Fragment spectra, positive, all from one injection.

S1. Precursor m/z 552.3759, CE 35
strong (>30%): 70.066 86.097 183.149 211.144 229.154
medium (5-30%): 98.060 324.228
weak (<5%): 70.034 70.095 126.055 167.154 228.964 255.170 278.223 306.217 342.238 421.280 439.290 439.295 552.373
Ion C28H50N5O6+, likely [M+H]+ of C28H49N5O6; structure open. (p = 0.99).
Fragment ions: 552.373: C28H50N5O6+ (precursor); 324.228: C17H30N3O3+; 229.154: C11H21N2O3+; 211.144: C11H19N2O2+; 183.149: C10H19N2O+; 98.060: C5H8NO+; 86.097: C5H12N+; 70.066: C4H8N+
Possible structures for C28H49N5O6 [M+H]+ (probability): CC(C)CC(N)C(=O)N1CCCC1C(=O)NC(CC(C)C)C(=O)N1CCCC1C(=O)NC(CC(C)C)C(=O)O 0.22; CCC(C)C(N)C(=O)N1CCCC1C(=O)NC(C(=O)N1CCCC1C(=O)NC(C(=O)O)C(C)CC)C(C)CC (in silico) 0.14; other 0.64

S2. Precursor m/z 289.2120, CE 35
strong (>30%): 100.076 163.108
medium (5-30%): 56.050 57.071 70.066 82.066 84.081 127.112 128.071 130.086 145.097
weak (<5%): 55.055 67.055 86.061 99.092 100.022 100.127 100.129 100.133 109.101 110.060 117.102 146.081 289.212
Ion C14H29N2O4+, likely [M+H]+ of C14H28N2O4; structure open. Class: Carboxylic acids and derivatives. (p = 0.97).
Fragment ions: 289.212: C14H29N2O4+ (precursor); 163.108: C6H15N2O3+; 145.097: C6H13N2O2+; 130.086: C6H12NO2+; 128.071: C6H10NO2+; 127.112: C8H15O+; 100.076: C5H10NO+; 99.092: C5H11N2+; 84.081: C5H10N+; 82.066: C5H8N+; 70.066: C4H8N+; 57.071: C4H9+; 56.050: C3H6N+

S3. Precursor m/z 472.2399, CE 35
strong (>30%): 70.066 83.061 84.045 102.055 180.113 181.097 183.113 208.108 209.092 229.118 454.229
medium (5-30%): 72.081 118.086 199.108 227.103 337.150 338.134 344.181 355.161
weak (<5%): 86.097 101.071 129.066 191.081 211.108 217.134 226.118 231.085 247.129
Ion C20H34N5O8+, likely [M+H]+ of C20H33N5O8; structure open. (p = 0.99).
Fragment ions: 454.229: C20H32N5O7+ (H2O lost); 355.161: C15H23N4O6+; 344.181: C15H26N3O6+; 337.150: C15H21N4O5+; 229.118: C10H17N2O4+; 227.103: C10H15N2O4+; 209.092: C10H13N2O3+; 208.108: C10H14N3O2+; 199.108: C9H15N2O3+; 191.081: C10H11N2O2+; 183.113: C9H15N2O2+; 181.097: C9H13N2O2+; 180.113: C9H14N3O+; 129.066: C5H9N2O2+; 118.086: C5H12NO2+; 102.055: C4H8NO2+; 84.045: C4H6NO+; 83.061: C4H7N2+; 72.081: C4H10N+; 70.066: C4H8N+
Possible structures for C20H33N5O8 [M+H]+ (probability): CC(C)C(NC(=O)C(CCC(=O)O)NC(=O)C1CCCN1C(=O)C(N)CCC(N)=O)C(=O)O (in silico) 0.12; other 0.88

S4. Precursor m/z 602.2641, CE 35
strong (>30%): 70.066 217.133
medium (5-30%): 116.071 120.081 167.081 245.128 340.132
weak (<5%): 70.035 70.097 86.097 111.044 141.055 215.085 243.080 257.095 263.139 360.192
Ion C29H40N5O7S+, likely [M+H]+ of C29H39N5O7S; structure open. Class: Polypeptides. (p = 0.99).
Fragment ions: 340.132: C15H22N3O4S+; 245.128: C14H17N2O2+; 217.133: C13H17N2O+; 167.081: C8H11N2O2+; 120.081: C8H10N+; 116.071: C5H10NO2+; 70.066: C4H8N+
Possible structures for C29H39N5O7S [M+H]+ (probability): CSCCC(NC(=O)C1CCC(=O)N1)C(=O)N1CCCC1C(=O)NC(Cc1ccccc1)C(=O)N1CCCC1C(=O)O (in silico) 0.21; other 0.79

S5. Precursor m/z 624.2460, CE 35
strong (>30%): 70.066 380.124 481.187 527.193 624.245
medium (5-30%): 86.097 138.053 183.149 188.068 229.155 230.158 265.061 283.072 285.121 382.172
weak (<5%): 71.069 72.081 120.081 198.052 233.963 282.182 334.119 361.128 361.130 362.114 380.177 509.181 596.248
Ion C29H39N5NaO7S+, likely [M+Na]+ of C29H39N5O7S; structure open. (p = 0.95).
Fragment ions: 624.245: C29H39N5NaO7S+ (precursor); 527.193: C24H32N4NaO6S+ (C5H7NO lost); 481.187: C23H30N4NaO4S+; 382.172: C16H24N5O6+; 380.177: C20H27N3NaOS+; 282.182: C14H24N3O3+; 229.155: C11H21N2O3+; 198.052: C10H9NNaO2+; 188.068: C9H11NNaO2+; 183.149: C10H19N2O+; 138.053: C5H9NNaO2+; 120.081: C8H10N+; 86.097: C5H12N+; 72.081: C4H10N+; 70.066: C4H8N+
Possible structures for C29H39N5O7S [M+Na]+ (probability): CSCCC(NC(=O)C1CCC(=O)N1)C(=O)N1CCCC1C(=O)NC(Cc1ccccc1)C(=O)N1CCCC1C(=O)O (in silico) 0.16; other 0.84

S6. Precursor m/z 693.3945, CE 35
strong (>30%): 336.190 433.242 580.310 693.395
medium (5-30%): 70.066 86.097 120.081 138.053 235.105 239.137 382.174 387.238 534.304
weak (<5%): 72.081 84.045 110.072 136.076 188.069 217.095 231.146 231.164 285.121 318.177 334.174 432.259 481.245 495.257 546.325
Ion C35H54N6NaO7+, likely [M+Na]+ of C35H54N6O7; structure open. (p = 0.96).
Fragment ions: 693.395: C35H54N6NaO7+ (precursor); 580.310: C29H43N5NaO6+; 534.304: C28H41N5NaO4+; 382.174: C19H25N3NaO4+; 336.190: C15H27N3NaO4+; 239.137: C10H20N2NaO3+; 235.105: C10H16N2NaO3+; 188.069: C9H11NNaO2+; 138.053: C5H9NNaO2+; 120.081: C8H10N+; 86.097: C5H12N+; 70.066: C4H8N+
Possible structures for C35H54N6O7 [M+Na]+ (probability): CC(C)CC(NC(=O)C(Cc1ccccc1)NC(=O)C1CCCN1C(=O)C1CCCN1C(=O)C(NC(=O)C(N)C(C)C)C(C)C)C(=O)O 0.45; CCC(C)C(NC(=O)C(Cc1ccccc1)NC(=O)C1CCCN1C(=O)C1CCCN1C(=O)C(NC(=O)C(N)C(C)C)C(C)C)C(=O)O (in silico) 0.05; other 0.50

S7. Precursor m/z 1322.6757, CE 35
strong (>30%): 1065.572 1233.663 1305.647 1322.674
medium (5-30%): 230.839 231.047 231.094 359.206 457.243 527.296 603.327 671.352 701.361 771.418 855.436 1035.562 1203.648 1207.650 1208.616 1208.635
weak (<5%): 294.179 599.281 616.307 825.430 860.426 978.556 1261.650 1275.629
Not annotated.

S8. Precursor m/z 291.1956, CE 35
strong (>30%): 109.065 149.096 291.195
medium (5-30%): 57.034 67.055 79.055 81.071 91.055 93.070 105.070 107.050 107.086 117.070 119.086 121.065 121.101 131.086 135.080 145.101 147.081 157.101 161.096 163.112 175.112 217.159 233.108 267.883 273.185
Ion formula C18H27O3+; adduct and structure open. (p = 1.00).
Fragment ions: 291.195: C18H27O3+ (precursor); 273.185: C18H25O2+ (H2O lost); 217.159: C15H21O+ (C3H6O2 lost); 175.112: C12H15O+; 163.112: C11H15O+; 161.096: C11H13O+; 157.101: C12H13+; 149.096: C10H13O+; 147.081: C10H11O+; 145.101: C11H13+; 135.080: C9H11O+; 131.086: C10H11+; 121.101: C9H13+; 121.065: C8H9O+; 119.086: C9H11+; 117.070: C9H9+; 109.065: C7H9O+; 107.086: C8H11+; 107.050: C7H7O+; 105.070: C8H9+; 93.070: C7H9+; 91.055: C7H7+; 81.071: C6H9+; 79.055: C6H7+; 67.055: C5H7+; 57.034: C3H5O+

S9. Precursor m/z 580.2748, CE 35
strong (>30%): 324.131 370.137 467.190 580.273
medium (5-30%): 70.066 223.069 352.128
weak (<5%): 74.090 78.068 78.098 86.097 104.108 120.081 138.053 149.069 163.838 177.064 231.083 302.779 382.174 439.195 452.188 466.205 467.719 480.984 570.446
Ion C28H39N5NaO7+, likely [M+Na]+ of C28H39N5O7; structure open. (p = 0.95).
Fragment ions: 580.273: C28H39N5NaO7+ (precursor); 467.190: C22H28N4NaO6+; 352.128: C17H19N3NaO4+; 223.069: C8H12N2NaO4+; 70.066: C4H8N+
Possible structures for C28H39N5O7 [M+Na]+ (probability): CCC(C)C(NC(=O)C1CCCN1C(=O)C(Cc1ccccc1)NC(=O)C(C)NC(=O)C1CCC(=O)N1)C(=O)O (in silico) 0.10; CC(C)CC(NC(=O)C1CCCN1C(=O)C(Cc1ccccc1)NC(=O)C(C)NC(=O)C1CCC(=O)N1)C(=O)O (in silico) 0.03; other 0.87

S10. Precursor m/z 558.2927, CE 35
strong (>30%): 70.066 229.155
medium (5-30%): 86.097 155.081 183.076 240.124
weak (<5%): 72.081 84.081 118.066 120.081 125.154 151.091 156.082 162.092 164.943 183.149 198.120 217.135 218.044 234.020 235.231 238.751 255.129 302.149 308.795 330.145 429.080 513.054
Ion formula C28H40N5O7+; adduct and structure open. (p = 0.96).
Fragment ions: 302.149: C16H20N3O3+; 229.155: C11H21N2O3+; 183.076: C8H11N2O3+; 155.081: C7H11N2O2+; 86.097: C5H12N+; 70.066: C4H8N+

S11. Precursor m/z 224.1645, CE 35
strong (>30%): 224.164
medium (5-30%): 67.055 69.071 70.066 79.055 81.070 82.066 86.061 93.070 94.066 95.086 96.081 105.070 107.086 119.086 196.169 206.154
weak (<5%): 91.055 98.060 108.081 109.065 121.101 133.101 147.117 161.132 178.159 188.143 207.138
Ion formula C13H22NO2+; adduct and structure open. (p = 0.98).
Fragment ions: 224.164: C13H22NO2+ (precursor); 207.138: C13H19O2+ (NH3 lost); 206.154: C13H20NO+ (H2O lost); 196.169: C12H22NO+ (CO lost); 188.143: C13H18N+ (2 H2O lost); 178.159: C12H20N+ (CH2O2 lost); 161.132: C12H17+ (CH5NO2 lost); 147.117: C11H15+ (C2H7NO2 lost); 133.101: C10H13+ (C3H9NO2 lost); 121.101: C9H13+; 119.086: C9H11+; 109.065: C7H9O+; 108.081: C7H10N+; 107.086: C8H11+; 105.070: C8H9+; 98.060: C5H8NO+; 96.081: C6H10N+; 95.086: C7H11+; 94.066: C6H8N+; 93.070: C7H9+; 91.055: C7H7+; 86.061: C4H8NO+; 82.066: C5H8N+; 81.070: C6H9+; 79.055: C6H7+; 70.066: C4H8N+; 69.071: C5H9+; 67.055: C5H7+

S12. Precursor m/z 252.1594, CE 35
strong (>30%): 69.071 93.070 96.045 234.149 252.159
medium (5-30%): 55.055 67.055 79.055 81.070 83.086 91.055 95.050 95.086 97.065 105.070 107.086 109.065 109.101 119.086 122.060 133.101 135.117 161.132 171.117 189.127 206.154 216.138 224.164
Ion formula C14H22NO3+; adduct and structure open. (p = 0.96).
Fragment ions: 252.159: C14H22NO3+ (precursor); 234.149: C14H20NO2+ (H2O lost); 224.164: C13H22NO2+ (CO lost); 216.138: C14H18NO+ (2 H2O lost); 206.154: C13H20NO+ (CH2O2 lost); 189.127: C13H17O+ (CH5NO2 lost); 171.117: C13H15+ (CH7NO3 lost); 161.132: C12H17+ (C2H5NO3 lost); 135.117: C10H15+; 133.101: C10H13+; 122.060: C7H8NO+; 119.086: C9H11+; 109.101: C8H13+; 109.065: C7H9O+; 107.086: C8H11+; 105.070: C8H9+; 97.065: C6H9O+; 96.045: C5H6NO+; 95.086: C7H11+; 95.050: C6H7O+; 93.070: C7H9+; 91.055: C7H7+; 83.086: C6H11+; 81.070: C6H9+; 79.055: C6H7+; 69.071: C5H9+; 67.055: C5H7+; 55.055: C4H7+
